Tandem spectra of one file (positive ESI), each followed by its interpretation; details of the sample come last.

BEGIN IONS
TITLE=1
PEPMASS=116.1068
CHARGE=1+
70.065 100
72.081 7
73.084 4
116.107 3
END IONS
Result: The ion is C6H14NO+. Estimated probability 0.99. It comes off at 8.3 min. CE 50.
Peak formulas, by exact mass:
  70.065: C4H8N+ (loss of C2H6O)
  72.081: C4H10N+ (loss of C2H4O)
  116.107: C6H14NO+ (precursor)

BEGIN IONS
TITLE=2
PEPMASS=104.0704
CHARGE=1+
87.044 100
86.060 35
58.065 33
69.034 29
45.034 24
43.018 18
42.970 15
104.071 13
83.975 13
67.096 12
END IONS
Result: [M+H]+, C4H9NO2, NCCCC(=O)O, gamma-Aminobutyric acid [level 2]. It comes off at 8.5 min. CE 50.
Peak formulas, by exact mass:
  43.018: C2H3O+ (loss of C2H7NO)
  45.034: C2H5O+ (loss of C2H5NO)
  58.065: C3H8N+ (loss of CH2O2)
  69.034: C4H5O+ (loss of H2O + NH3)
  86.060: C4H8NO+ (loss of H2O)
  87.044: C4H7O2+ (loss of NH3)
  104.071: C4H10NO2+ (precursor)

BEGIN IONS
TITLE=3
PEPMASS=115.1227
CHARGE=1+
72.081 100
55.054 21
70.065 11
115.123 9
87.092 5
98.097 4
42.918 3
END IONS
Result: Likely formula C6H14N2 ([M+H]+, ion C6H15N2+). Estimated probability 0.74. It comes off at 8.2 min. CE 50.
Peak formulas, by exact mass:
  55.054: C4H7+ (loss of C2H8N2)
  70.065: C4H8N+ (loss of C2H7N)
  72.081: C4H10N+ (loss of C2H5N)
  87.092: C4H11N2+ (loss of C2H4)
  115.123: C6H15N2+ (precursor)
Structure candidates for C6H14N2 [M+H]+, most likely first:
  2,4,5-trimethylimidazolidine, CC1NC(C)C(C)N1 5%
  2-methyl-1,3-diazepane, CC1NCCCCN1 4%
  N'-ethenylbutane-1,4-diamine, C=CNCCCCN 4%
  2-(aziridin-1-yl)-2-methylpropan-1-amine, CC(C)(CN)N1CC1 3%
  none of these 84%

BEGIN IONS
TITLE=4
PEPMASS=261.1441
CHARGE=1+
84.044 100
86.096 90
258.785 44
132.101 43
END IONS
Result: Likely formula C11H20N2O5 ([M+H]+, ion C11H21N2O5+). Class: Carboxylic acids and derivatives. Estimated probability 0.98. It comes off at 8.3 min. CE 50.
Peak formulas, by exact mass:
  84.044: C4H6NO+ (loss of C7H15NO4)
  86.096: C5H12N+ (loss of C6H9NO5)
  132.101: C6H14NO2+ (loss of C5H7NO3)
Structure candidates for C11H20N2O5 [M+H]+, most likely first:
  gamma-Glutamylleucine, CC(C)CC(NC(=O)CCC(N)C(=O)O)C(=O)O 19%
  gamma-Glu-Ile, CCC(C)C(NC(=O)CCC(N)C(=O)O)C(=O)O 11%
  Glu-Leu, CC(C)CC(NC(=O)C(N)CCC(=O)O)C(=O)O 9%
  none of these 61%

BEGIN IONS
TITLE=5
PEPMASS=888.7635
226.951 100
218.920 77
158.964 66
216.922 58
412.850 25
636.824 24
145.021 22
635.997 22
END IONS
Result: Unknown. It comes off at 8.5 min. CE 50.

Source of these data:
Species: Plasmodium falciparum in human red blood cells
Mass spectrometer: Thermo Orbitrap Exploris 240
Run details: health: infected; time: 8 h; dose: 41 µM; strain: PfD7-GFP; material: red blood cells; chromatography: HILIC; Atlantis Premier BEH Z-HILIC (100 x 2.1mm, 1.7um)
Dataset: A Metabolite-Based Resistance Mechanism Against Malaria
